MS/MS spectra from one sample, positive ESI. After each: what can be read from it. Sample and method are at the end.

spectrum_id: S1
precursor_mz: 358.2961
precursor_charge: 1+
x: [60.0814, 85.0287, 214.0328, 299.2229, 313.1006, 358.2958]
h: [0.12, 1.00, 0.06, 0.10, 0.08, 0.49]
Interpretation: [M+H]+ of CAR 13:0, C20H39NO4 (rule-based lipid annotation). Eluted at 9.7 min.
Peak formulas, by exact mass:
- 60.0814 = C3H10N+
- 85.0287 = C4H5O2+
- 299.2229 = C17H31O4+ loss of C3H9N
- 358.2958 = precursor

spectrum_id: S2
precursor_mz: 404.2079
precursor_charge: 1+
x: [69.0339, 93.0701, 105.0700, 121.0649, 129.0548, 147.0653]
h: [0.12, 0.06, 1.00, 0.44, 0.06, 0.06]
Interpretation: Likely formula C22H26O6 ([M+NH4]+, ion C22H30NO6+). Eluted at 10.5 min.
Structure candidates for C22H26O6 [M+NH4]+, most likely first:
- Cc1ccc(C2OC3COC(c4ccc(C)cc4)OC3C(C(O)CO)O2)cc1 (0.47)
- Cc1ccc(C2OCC(C(O)C(O)C3COC(c4ccc(C)cc4)O3)O2)cc1 (0.09)
- Cc1ccccc1C1OC2COC(c3ccccc3C)OC2C(C(O)CO)O1 (0.04)
- Cc1ccc(C2OCC(C3OC(c4ccc(C)cc4)OC3C(O)CO)O2)cc1 (0.03)
- something else (0.37)
Peak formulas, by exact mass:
- 69.0339 = C4H5O+
- 93.0701 = C7H9+
- 105.0700 = C8H9+
- 121.0649 = C8H9O+
- 129.0548 = C6H9O3+
- 147.0653 = C6H11O4+

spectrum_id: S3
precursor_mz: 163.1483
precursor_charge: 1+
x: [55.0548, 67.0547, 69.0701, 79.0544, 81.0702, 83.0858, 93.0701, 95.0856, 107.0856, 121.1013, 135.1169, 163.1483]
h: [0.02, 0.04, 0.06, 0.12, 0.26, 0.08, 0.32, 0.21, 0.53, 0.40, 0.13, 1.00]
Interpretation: Composition C12H19+; not identified further. Eluted at 10.4 min.
Peak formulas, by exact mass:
- 55.0548 = C4H7+
- 67.0547 = C5H7+ loss of C7H12
- 69.0701 = C5H9+ loss of C7H10
- 79.0544 = C6H7+ loss of C6H12
- 81.0702 = C6H9+ loss of C6H10
- 83.0858 = C6H11+ loss of C6H8
- 93.0701 = C7H9+ loss of C5H10
- 95.0856 = C7H11+ loss of C5H8
- 107.0856 = C8H11+ loss of C4H8
- 121.1013 = C9H13+ loss of C3H6
- 135.1169 = C10H15+ loss of C2H4
- 163.1483 = precursor

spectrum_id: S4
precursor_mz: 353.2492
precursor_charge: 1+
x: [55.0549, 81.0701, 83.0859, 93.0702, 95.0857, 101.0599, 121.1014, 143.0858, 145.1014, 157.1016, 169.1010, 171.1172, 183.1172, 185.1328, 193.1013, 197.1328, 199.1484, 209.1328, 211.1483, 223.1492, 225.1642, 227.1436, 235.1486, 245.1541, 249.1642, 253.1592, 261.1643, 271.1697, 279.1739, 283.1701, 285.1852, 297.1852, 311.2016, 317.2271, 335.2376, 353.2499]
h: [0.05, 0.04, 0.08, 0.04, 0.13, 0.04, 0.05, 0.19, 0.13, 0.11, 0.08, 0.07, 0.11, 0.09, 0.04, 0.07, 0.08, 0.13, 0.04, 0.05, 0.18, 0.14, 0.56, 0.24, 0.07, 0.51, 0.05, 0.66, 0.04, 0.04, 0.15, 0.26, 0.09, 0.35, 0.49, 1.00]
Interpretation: Composition C24H33O2+; not identified further. Class: Steroids and steroid derivatives. Eluted at 9.5 min.
Peak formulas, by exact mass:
- 55.0549 = C4H7+
- 81.0701 = C6H9+
- 83.0859 = C6H11+
- 93.0702 = C7H9+
- 95.0857 = C7H11+
- 101.0599 = C5H9O2+
- 121.1014 = C9H13+
- 143.0858 = C11H11+
- 145.1014 = C11H13+
- 157.1016 = C12H13+
- 169.1010 = C13H13+
- 171.1172 = C13H15+
- 183.1172 = C14H15+
- 185.1328 = C14H17+
- 193.1013 = C15H13+
- 197.1328 = C15H17+
- 199.1484 = C15H19+
- 209.1328 = C16H17+
- 211.1483 = C16H19+
- 223.1492 = C17H19+
- 225.1642 = C17H21+
- 227.1436 = C16H19O+
- 235.1486 = C18H19+
- 245.1541 = C16H21O2+
- 249.1642 = C19H21+
- 253.1592 = C18H21O+
- 271.1697 = C18H23O2+ loss of C6H10
- 279.1739 = C20H23O+ loss of C4H10O
- 283.1701 = C19H23O2+ loss of C5H10
- 285.1852 = C19H25O2+ loss of C5H8
- 297.1852 = C20H25O2+ loss of C4H8
- 311.2016 = C21H27O2+ loss of C3H6
- 317.2271 = C24H29+ loss of 2 H2O
- 335.2376 = C24H31O+ loss of H2O
- 353.2499 = precursor

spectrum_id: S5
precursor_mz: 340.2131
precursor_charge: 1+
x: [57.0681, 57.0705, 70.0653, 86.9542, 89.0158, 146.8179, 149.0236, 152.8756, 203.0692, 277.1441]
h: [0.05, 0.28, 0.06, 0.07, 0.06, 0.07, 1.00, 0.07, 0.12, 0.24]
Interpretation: Likely formula C18H26O5 ([M+NH4]+, ion C18H30NO5+). Class: Benzene and substituted derivatives. Eluted at 10.8 min.
Peak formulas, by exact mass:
- 57.0705 = C4H9+
- 149.0236 = C8H5O3+
- 277.1441 = C16H21O4+ loss of C2H9NO

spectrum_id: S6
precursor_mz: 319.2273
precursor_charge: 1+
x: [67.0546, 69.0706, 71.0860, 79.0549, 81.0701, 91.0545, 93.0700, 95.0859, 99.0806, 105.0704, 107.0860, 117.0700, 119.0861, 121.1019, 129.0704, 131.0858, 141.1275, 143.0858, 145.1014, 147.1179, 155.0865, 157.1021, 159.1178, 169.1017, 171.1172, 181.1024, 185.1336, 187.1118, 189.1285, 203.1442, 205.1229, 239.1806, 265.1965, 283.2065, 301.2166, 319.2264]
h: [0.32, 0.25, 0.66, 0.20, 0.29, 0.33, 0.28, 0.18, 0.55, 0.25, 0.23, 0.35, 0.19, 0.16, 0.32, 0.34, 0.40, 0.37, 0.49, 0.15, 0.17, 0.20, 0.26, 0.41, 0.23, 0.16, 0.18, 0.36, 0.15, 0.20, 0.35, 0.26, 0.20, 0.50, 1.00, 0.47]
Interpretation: Composition C20H31O3+; not identified further. Eluted at 9.7 min.
Peak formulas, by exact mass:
- 67.0546 = C5H7+
- 69.0706 = C5H9+
- 71.0860 = C5H11+
- 79.0549 = C6H7+
- 81.0701 = C6H9+
- 91.0545 = C7H7+
- 93.0700 = C7H9+
- 95.0859 = C7H11+
- 99.0806 = C6H11O+
- 105.0704 = C8H9+
- 107.0860 = C8H11+
- 117.0700 = C9H9+
- 119.0861 = C9H11+
- 121.1019 = C9H13+
- 129.0704 = C10H9+
- 131.0858 = C10H11+
- 141.1275 = C9H17O+
- 143.0858 = C11H11+
- 145.1014 = C11H13+
- 147.1179 = C11H15+
- 155.0865 = C12H11+
- 157.1021 = C12H13+
- 159.1178 = C12H15+
- 169.1017 = C13H13+
- 171.1172 = C13H15+
- 185.1336 = C14H17+
- 187.1118 = C13H15O+
- 189.1285 = C13H17O+
- 203.1442 = C14H19O+
- 205.1229 = C13H17O2+
- 239.1806 = C18H23+ loss of C2H8O3
- 265.1965 = C20H25+ loss of 3 H2O
- 283.2065 = C20H27O+ loss of 2 H2O
- 301.2166 = C20H29O2+ loss of H2O
- 319.2264 = precursor

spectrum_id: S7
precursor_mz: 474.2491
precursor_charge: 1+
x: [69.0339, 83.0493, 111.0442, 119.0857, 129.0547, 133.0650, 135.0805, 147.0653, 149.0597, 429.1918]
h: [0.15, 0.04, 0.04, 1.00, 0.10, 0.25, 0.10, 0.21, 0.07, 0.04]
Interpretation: Unknown. Eluted at 10.4 min.

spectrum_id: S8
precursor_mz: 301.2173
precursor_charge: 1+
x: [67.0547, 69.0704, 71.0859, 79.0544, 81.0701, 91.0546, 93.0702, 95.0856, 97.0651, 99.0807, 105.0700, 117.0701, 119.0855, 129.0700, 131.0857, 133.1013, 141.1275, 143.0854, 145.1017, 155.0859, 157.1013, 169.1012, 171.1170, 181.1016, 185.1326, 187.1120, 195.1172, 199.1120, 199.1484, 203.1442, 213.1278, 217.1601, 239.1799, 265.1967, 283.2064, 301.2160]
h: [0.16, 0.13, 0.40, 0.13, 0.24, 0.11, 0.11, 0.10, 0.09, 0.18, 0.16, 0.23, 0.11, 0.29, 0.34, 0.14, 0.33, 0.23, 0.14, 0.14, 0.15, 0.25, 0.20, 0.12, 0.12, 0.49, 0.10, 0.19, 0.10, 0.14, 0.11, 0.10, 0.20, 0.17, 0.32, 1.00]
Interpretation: Composition C20H29O2+; not identified further. May be an in-source fragment of S6. Eluted at 9.7 min.
Peak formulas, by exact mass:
- 67.0547 = C5H7+
- 69.0704 = C5H9+
- 71.0859 = C5H11+
- 79.0544 = C6H7+
- 81.0701 = C6H9+
- 91.0546 = C7H7+
- 93.0702 = C7H9+
- 95.0856 = C7H11+
- 97.0651 = C6H9O+
- 99.0807 = C6H11O+
- 105.0700 = C8H9+
- 117.0701 = C9H9+
- 119.0855 = C9H11+
- 129.0700 = C10H9+
- 131.0857 = C10H11+
- 133.1013 = C10H13+
- 141.1275 = C9H17O+
- 143.0854 = C11H11+
- 145.1017 = C11H13+
- 155.0859 = C12H11+
- 157.1013 = C12H13+
- 169.1012 = C13H13+
- 171.1170 = C13H15+
- 185.1326 = C14H17+
- 187.1120 = C13H15O+
- 199.1120 = C14H15O+
- 199.1484 = C15H19+
- 203.1442 = C14H19O+ loss of C6H10O
- 213.1278 = C15H17O+ loss of C5H12O
- 239.1799 = C18H23+ loss of C2H6O2
- 283.2064 = C20H27O+ loss of H2O
- 301.2160 = precursor

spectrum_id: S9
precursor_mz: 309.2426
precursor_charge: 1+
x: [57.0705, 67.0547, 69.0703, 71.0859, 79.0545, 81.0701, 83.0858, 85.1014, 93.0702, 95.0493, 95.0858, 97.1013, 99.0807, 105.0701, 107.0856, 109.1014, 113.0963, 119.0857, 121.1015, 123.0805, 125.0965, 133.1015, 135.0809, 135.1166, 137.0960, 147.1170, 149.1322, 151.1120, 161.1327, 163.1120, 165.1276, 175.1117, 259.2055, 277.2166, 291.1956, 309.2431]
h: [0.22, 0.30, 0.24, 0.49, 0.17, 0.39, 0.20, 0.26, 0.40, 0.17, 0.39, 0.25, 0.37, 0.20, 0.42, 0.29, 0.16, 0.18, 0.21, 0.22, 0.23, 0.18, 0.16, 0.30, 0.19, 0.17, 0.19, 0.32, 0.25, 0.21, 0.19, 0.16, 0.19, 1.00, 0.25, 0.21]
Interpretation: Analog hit: FA 18:3;O | [M+H]+ | delta +14.0157 | +CH2. So [M+H]+ of C19H32O3. Likely change: one more CH2 (methylated form or homolog). The scaffold is a hypothesis. Eluted at 10.5 min.
Peak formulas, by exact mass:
- 57.0705 = C4H9+
- 67.0547 = C5H7+
- 69.0703 = C5H9+
- 71.0859 = C5H11+
- 79.0545 = C6H7+
- 81.0701 = C6H9+
- 83.0858 = C6H11+
- 85.1014 = C6H13+
- 93.0702 = C7H9+
- 95.0493 = C6H7O+
- 95.0858 = C7H11+
- 97.1013 = C7H13+
- 99.0807 = C6H11O+
- 105.0701 = C8H9+
- 107.0856 = C8H11+
- 109.1014 = C8H13+
- 113.0963 = C7H13O+
- 119.0857 = C9H11+
- 121.1015 = C9H13+
- 123.0805 = C8H11O+
- 125.0965 = C8H13O+
- 133.1015 = C10H13+
- 135.1166 = C10H15+
- 137.0960 = C9H13O+
- 147.1170 = C11H15+
- 149.1322 = C11H17+
- 151.1120 = C10H15O+
- 161.1327 = C12H17+
- 163.1120 = C11H15O+
- 165.1276 = C11H17O+
- 277.2166 = C18H29O2+ loss of CH4O
- 309.2431 = precursor

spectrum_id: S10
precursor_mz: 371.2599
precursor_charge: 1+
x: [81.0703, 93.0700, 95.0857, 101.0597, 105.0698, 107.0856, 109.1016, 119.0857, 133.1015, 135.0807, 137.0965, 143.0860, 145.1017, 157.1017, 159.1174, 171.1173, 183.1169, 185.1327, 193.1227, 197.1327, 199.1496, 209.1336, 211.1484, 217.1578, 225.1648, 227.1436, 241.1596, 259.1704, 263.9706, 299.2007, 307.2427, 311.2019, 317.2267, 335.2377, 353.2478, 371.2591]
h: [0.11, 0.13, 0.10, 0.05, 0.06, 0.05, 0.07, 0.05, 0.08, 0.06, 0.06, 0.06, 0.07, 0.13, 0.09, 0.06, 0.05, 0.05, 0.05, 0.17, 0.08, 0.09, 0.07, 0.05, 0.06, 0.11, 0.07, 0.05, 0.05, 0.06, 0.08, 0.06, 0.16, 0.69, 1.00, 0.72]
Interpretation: Composition C24H35O3+; not identified further. Class: Steroids and steroid derivatives. Eluted at 9.5 min.
Peak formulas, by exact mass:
- 81.0703 = C6H9+
- 93.0700 = C7H9+
- 95.0857 = C7H11+
- 101.0597 = C5H9O2+
- 105.0698 = C8H9+
- 107.0856 = C8H11+
- 109.1016 = C8H13+
- 119.0857 = C9H11+
- 133.1015 = C10H13+
- 135.0807 = C9H11O+
- 137.0965 = C9H13O+
- 143.0860 = C11H11+
- 145.1017 = C11H13+
- 157.1017 = C12H13+
- 159.1174 = C12H15+
- 171.1173 = C13H15+
- 183.1169 = C14H15+
- 185.1327 = C14H17+
- 193.1227 = C12H17O2+
- 197.1327 = C15H17+
- 209.1336 = C16H17+
- 211.1484 = C16H19+
- 225.1648 = C17H21+
- 227.1436 = C16H19O+
- 241.1596 = C17H21O+
- 259.1704 = C17H23O2+
- 299.2007 = C20H27O2+ loss of C4H8O
- 307.2427 = C23H31+ loss of CH2O2 + H2O
- 311.2019 = C21H27O2+ loss of C3H8O
- 317.2267 = C24H29+ loss of 3 H2O
- 335.2377 = C24H31O+ loss of 2 H2O
- 353.2478 = C24H33O2+ loss of H2O
- 371.2591 = precursor

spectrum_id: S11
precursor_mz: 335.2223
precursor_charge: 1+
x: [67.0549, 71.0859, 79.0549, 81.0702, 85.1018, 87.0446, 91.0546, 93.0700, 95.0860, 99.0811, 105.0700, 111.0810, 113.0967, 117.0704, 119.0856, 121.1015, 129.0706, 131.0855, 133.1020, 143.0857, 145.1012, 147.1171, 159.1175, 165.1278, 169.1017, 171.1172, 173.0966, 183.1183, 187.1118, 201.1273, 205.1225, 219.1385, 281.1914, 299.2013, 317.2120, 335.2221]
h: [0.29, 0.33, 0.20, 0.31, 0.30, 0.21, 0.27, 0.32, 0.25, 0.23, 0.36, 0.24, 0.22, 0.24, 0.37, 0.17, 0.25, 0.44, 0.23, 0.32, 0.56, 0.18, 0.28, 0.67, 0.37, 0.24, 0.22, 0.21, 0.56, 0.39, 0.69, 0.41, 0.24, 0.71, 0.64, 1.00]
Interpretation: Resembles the [M+H-H2O]+ spectrum of FA 20:4;O (m/z 303.2319); the precursor differs by +O2. Ion formula C20H31O4+. Treat the relationship as a lead only. Eluted at 9.8 min.
Peak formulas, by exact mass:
- 67.0549 = C5H7+
- 79.0549 = C6H7+
- 81.0702 = C6H9+
- 87.0446 = C4H7O2+
- 91.0546 = C7H7+
- 93.0700 = C7H9+
- 95.0860 = C7H11+
- 105.0700 = C8H9+
- 117.0704 = C9H9+
- 119.0856 = C9H11+
- 121.1015 = C9H13+
- 129.0706 = C10H9+
- 131.0855 = C10H11+
- 133.1020 = C10H13+
- 143.0857 = C11H11+
- 145.1012 = C11H13+
- 147.1171 = C11H15+
- 159.1175 = C12H15+
- 169.1017 = C13H13+
- 171.1172 = C13H15+
- 173.0966 = C12H13O+
- 187.1118 = C13H15O+
- 201.1273 = C14H17O+
- 205.1225 = C13H17O2+
- 219.1385 = C14H19O2+
- 299.2013 = C20H27O2+ loss of 2 H2O
- 317.2120 = C20H29O3+ loss of H2O
- 335.2221 = precursor

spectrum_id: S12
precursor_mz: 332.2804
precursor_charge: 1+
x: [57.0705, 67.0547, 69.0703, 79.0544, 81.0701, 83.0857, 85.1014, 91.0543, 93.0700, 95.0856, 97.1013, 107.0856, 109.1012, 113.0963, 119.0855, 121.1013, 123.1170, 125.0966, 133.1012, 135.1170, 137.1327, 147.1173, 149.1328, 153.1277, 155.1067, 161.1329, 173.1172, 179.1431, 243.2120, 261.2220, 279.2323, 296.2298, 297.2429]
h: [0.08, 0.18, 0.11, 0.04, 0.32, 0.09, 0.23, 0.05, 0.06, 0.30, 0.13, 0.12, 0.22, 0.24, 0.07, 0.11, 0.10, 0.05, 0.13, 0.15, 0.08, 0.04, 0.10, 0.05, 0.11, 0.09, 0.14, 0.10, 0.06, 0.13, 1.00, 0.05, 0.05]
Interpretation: Likely formula C18H34O4 ([M+NH4]+, ion C18H38NO4+). Eluted at 10.6 min.
Peak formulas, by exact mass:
- 57.0705 = C4H9+
- 67.0547 = C5H7+
- 69.0703 = C5H9+
- 79.0544 = C6H7+
- 81.0701 = C6H9+
- 83.0857 = C6H11+
- 85.1014 = C6H13+
- 91.0543 = C7H7+
- 93.0700 = C7H9+
- 95.0856 = C7H11+
- 97.1013 = C7H13+
- 107.0856 = C8H11+
- 109.1012 = C8H13+
- 113.0963 = C7H13O+
- 119.0855 = C9H11+
- 121.1013 = C9H13+
- 123.1170 = C9H15+
- 125.0966 = C8H13O+
- 133.1012 = C10H13+
- 135.1170 = C10H15+
- 137.1327 = C10H17+
- 147.1173 = C11H15+
- 149.1328 = C11H17+
- 153.1277 = C10H17O+
- 155.1067 = C9H15O2+
- 161.1329 = C12H17+
- 173.1172 = C9H17O3+
- 179.1431 = C12H19O+
- 243.2120 = C18H27+ loss of H11NO4
- 261.2220 = C18H29O+ loss of H9NO3
- 279.2323 = C18H31O2+ loss of 2 H2O + NH3
- 297.2429 = C18H33O3+ loss of H2O + NH3

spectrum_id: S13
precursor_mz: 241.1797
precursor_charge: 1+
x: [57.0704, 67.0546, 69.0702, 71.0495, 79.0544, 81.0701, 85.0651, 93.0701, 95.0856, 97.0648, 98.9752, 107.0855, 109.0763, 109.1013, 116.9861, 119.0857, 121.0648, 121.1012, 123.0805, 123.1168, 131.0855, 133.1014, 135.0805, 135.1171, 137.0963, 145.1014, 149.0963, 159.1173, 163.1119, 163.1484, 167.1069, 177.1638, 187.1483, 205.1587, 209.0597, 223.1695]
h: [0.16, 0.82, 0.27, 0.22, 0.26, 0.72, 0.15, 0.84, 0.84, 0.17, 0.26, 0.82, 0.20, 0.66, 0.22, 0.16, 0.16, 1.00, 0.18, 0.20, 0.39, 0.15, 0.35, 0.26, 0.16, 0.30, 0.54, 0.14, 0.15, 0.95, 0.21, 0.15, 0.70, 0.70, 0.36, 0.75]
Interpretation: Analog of ilicic acid (C=C(C(=O)O)C1CCC2(C)CCCC(C)(O)C2C1); mass difference -12.0000, -C. That gives C14H24O3 ([M+H]+). The scaffold is a hypothesis. Eluted at 10.8 min.
Peak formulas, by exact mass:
- 67.0546 = C5H7+
- 69.0702 = C5H9+
- 71.0495 = C4H7O+
- 79.0544 = C6H7+
- 81.0701 = C6H9+
- 85.0651 = C5H9O+
- 93.0701 = C7H9+
- 95.0856 = C7H11+
- 97.0648 = C6H9O+
- 107.0855 = C8H11+
- 109.1013 = C8H13+
- 119.0857 = C9H11+
- 121.0648 = C8H9O+
- 121.1012 = C9H13+
- 123.0805 = C8H11O+
- 123.1168 = C9H15+
- 131.0855 = C10H11+
- 135.1171 = C10H15+
- 137.0963 = C9H13O+
- 145.1014 = C11H13+ loss of C3H12O3
- 159.1173 = C12H15+ loss of C2H10O3
- 163.1484 = C12H19+ loss of C2H6O3
- 167.1069 = C10H15O2+ loss of C4H10O
- 177.1638 = C13H21+ loss of CH2O2 + H2O
- 187.1483 = C14H19+ loss of 3 H2O
- 205.1587 = C14H21O+ loss of 2 H2O
- 223.1695 = C14H23O2+ loss of H2O

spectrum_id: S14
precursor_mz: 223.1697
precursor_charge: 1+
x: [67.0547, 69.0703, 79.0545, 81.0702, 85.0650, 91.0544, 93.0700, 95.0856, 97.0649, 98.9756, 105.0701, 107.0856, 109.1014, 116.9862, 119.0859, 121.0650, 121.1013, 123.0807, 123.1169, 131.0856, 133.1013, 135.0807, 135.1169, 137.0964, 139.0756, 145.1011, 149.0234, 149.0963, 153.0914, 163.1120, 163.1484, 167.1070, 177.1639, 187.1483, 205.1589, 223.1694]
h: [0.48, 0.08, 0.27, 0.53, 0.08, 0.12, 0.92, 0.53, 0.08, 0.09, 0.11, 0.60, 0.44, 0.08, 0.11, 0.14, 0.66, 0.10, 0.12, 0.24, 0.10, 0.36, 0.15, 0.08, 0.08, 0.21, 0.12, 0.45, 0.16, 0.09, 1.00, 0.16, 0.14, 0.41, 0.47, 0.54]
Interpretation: Level 3: related to FA 18:3, with -C4H8 (-56.0626 Da). Formula C14H22O2, [M+H]+. Suggests C4H8 fewer (shorter chain). Treat the relationship as a lead only. Co-elutes with S13, which gives this ion as a fragment: possibly formed in the source. Eluted at 10.8 min.
Peak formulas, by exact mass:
- 67.0547 = C5H7+
- 79.0545 = C6H7+
- 81.0702 = C6H9+
- 85.0650 = C5H9O+
- 91.0544 = C7H7+
- 93.0700 = C7H9+
- 95.0856 = C7H11+
- 97.0649 = C6H9O+
- 105.0701 = C8H9+
- 107.0856 = C8H11+
- 109.1014 = C8H13+
- 119.0859 = C9H11+
- 121.0650 = C8H9O+
- 121.1013 = C9H13+
- 123.0807 = C8H11O+
- 123.1169 = C9H15+
- 133.1013 = C10H13+ loss of C4H10O2
- 135.0807 = C9H11O+ loss of C5H12O
- 135.1169 = C10H15+ loss of C4H8O2
- 139.0756 = C8H11O2+ loss of C6H12
- 145.1011 = C11H13+ loss of C3H10O2
- 149.0963 = C10H13O+ loss of C4H10O
- 153.0914 = C9H13O2+ loss of C5H10
- 163.1120 = C11H15O+ loss of C3H8O
- 163.1484 = C12H19+ loss of C2H4O2
- 167.1070 = C10H15O2+ loss of C4H8
- 177.1639 = C13H21+ loss of CH2O2
- 187.1483 = C14H19+ loss of 2 H2O
- 205.1589 = C14H21O+ loss of H2O
- 223.1694 = precursor

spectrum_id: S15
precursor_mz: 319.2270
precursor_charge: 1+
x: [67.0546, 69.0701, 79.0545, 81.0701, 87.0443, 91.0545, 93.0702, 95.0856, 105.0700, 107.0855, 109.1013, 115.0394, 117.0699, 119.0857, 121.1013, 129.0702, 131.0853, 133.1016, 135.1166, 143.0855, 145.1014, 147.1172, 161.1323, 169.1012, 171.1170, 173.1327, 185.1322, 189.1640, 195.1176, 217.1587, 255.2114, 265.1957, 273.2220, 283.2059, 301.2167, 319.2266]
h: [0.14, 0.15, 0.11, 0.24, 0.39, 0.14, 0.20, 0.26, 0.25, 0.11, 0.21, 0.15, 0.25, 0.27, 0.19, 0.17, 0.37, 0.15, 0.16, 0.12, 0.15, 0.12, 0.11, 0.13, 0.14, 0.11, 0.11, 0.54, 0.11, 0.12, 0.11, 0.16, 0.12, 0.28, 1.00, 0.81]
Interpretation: Composition C20H31O3+; not identified further. Eluted at 10.3 min.
Peak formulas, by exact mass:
- 67.0546 = C5H7+
- 69.0701 = C5H9+
- 79.0545 = C6H7+
- 81.0701 = C6H9+
- 87.0443 = C4H7O2+
- 91.0545 = C7H7+
- 93.0702 = C7H9+
- 95.0856 = C7H11+
- 105.0700 = C8H9+
- 107.0855 = C8H11+
- 109.1013 = C8H13+
- 115.0394 = C5H7O3+
- 117.0699 = C9H9+
- 119.0857 = C9H11+
- 121.1013 = C9H13+
- 129.0702 = C10H9+
- 131.0853 = C10H11+
- 133.1016 = C10H13+
- 135.1166 = C10H15+
- 143.0855 = C11H11+
- 145.1014 = C11H13+
- 147.1172 = C11H15+
- 161.1323 = C12H17+
- 169.1012 = C13H13+
- 171.1170 = C13H15+
- 173.1327 = C13H17+
- 185.1322 = C14H17+
- 189.1640 = C14H21+
- 217.1587 = C15H21O+
- 255.2114 = C19H27+ loss of CH2O2 + H2O
- 265.1957 = C20H25+ loss of 3 H2O
- 273.2220 = C19H29O+ loss of CH2O2
- 283.2059 = C20H27O+ loss of 2 H2O
- 301.2167 = C20H29O2+ loss of H2O
- 319.2266 = precursor

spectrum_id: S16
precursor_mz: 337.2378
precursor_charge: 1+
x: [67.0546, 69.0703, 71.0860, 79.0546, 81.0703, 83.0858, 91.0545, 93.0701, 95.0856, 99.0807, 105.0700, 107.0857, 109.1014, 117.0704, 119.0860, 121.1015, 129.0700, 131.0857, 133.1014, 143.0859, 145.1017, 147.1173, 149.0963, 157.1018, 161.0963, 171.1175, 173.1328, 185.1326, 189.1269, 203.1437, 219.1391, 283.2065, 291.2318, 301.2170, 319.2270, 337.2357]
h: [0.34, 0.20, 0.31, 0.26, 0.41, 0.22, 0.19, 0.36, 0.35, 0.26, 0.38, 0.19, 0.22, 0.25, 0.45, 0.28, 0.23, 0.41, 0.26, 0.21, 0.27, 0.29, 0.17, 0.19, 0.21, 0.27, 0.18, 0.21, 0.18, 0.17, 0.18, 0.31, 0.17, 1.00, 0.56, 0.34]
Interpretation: Composition C20H33O4+; not identified further. Eluted at 9.7 min.
Peak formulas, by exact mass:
- 67.0546 = C5H7+
- 69.0703 = C5H9+
- 71.0860 = C5H11+
- 79.0546 = C6H7+
- 81.0703 = C6H9+
- 83.0858 = C6H11+
- 91.0545 = C7H7+
- 93.0701 = C7H9+
- 95.0856 = C7H11+
- 99.0807 = C6H11O+
- 105.0700 = C8H9+
- 107.0857 = C8H11+
- 109.1014 = C8H13+
- 117.0704 = C9H9+
- 119.0860 = C9H11+
- 121.1015 = C9H13+
- 129.0700 = C10H9+
- 131.0857 = C10H11+
- 133.1014 = C10H13+
- 143.0859 = C11H11+
- 145.1017 = C11H13+
- 147.1173 = C11H15+
- 149.0963 = C10H13O+
- 157.1018 = C12H13+
- 161.0963 = C11H13O+
- 171.1175 = C13H15+
- 173.1328 = C13H17+
- 185.1326 = C14H17+
- 189.1269 = C13H17O+
- 203.1437 = C14H19O+
- 219.1391 = C14H19O2+
- 283.2065 = C20H27O+ loss of 3 H2O
- 291.2318 = C19H31O2+ loss of CH2O2
- 301.2170 = C20H29O2+ loss of 2 H2O
- 319.2270 = C20H31O3+ loss of H2O
- 337.2357 = precursor

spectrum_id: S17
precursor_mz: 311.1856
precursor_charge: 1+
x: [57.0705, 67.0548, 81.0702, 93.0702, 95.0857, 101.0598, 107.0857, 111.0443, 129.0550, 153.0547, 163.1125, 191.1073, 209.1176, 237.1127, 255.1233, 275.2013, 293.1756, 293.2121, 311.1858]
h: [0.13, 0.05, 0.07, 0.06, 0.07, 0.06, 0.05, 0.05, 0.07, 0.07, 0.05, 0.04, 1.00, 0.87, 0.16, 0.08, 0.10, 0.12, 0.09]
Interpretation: Composition C17H27O5+; not identified further. Eluted at 10.7 min.
Peak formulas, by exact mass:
- 57.0705 = C4H9+
- 67.0548 = C5H7+
- 81.0702 = C6H9+
- 93.0702 = C7H9+
- 95.0857 = C7H11+
- 101.0598 = C5H9O2+
- 107.0857 = C8H11+
- 111.0443 = C6H7O2+
- 129.0550 = C6H9O3+
- 153.0547 = C8H9O3+
- 163.1125 = C11H15O+
- 191.1073 = C12H15O2+
- 209.1176 = C12H17O3+
- 237.1127 = C13H17O4+ loss of C4H10O
- 255.1233 = C13H19O5+ loss of C4H8
- 293.1756 = C17H25O4+ loss of H2O
- 311.1858 = precursor

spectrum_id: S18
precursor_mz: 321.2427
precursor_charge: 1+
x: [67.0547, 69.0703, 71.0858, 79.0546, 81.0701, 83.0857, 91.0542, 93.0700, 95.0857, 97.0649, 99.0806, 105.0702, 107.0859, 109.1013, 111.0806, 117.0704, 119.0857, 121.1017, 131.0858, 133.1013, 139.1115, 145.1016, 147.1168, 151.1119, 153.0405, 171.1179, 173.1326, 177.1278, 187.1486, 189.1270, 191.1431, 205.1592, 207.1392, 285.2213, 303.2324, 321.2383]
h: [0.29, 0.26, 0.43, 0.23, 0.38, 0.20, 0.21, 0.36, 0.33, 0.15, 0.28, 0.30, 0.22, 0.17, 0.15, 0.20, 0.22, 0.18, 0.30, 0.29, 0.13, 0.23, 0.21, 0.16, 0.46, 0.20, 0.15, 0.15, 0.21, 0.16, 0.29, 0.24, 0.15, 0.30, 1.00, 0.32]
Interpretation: Composition C20H33O3+; not identified further. Eluted at 9.9 min.
Peak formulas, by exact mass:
- 67.0547 = C5H7+
- 69.0703 = C5H9+
- 71.0858 = C5H11+
- 79.0546 = C6H7+
- 81.0701 = C6H9+
- 83.0857 = C6H11+
- 91.0542 = C7H7+
- 93.0700 = C7H9+
- 95.0857 = C7H11+
- 97.0649 = C6H9O+
- 99.0806 = C6H11O+
- 105.0702 = C8H9+
- 107.0859 = C8H11+
- 109.1013 = C8H13+
- 111.0806 = C7H11O+
- 117.0704 = C9H9+
- 119.0857 = C9H11+
- 121.1017 = C9H13+
- 131.0858 = C10H11+
- 133.1013 = C10H13+
- 139.1115 = C9H15O+
- 145.1016 = C11H13+
- 147.1168 = C11H15+
- 151.1119 = C10H15O+
- 171.1179 = C13H15+
- 173.1326 = C13H17+
- 177.1278 = C12H17O+
- 187.1486 = C14H19+
- 189.1270 = C13H17O+
- 191.1431 = C13H19O+
- 205.1592 = C14H21O+
- 207.1392 = C13H19O2+
- 285.2213 = C20H29O+ loss of 2 H2O
- 303.2324 = C20H31O2+ loss of H2O

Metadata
Organism or sample type: Bacteroides thetaiotaomicron
Acquired on: Q Exactive
Treatment: Beef extract
Strain: VPI-5482
Medium: PSB
Time: 0 h
Method: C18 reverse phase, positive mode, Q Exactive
Extract: C18 SPE, methanol-water (1:1)
Dataset: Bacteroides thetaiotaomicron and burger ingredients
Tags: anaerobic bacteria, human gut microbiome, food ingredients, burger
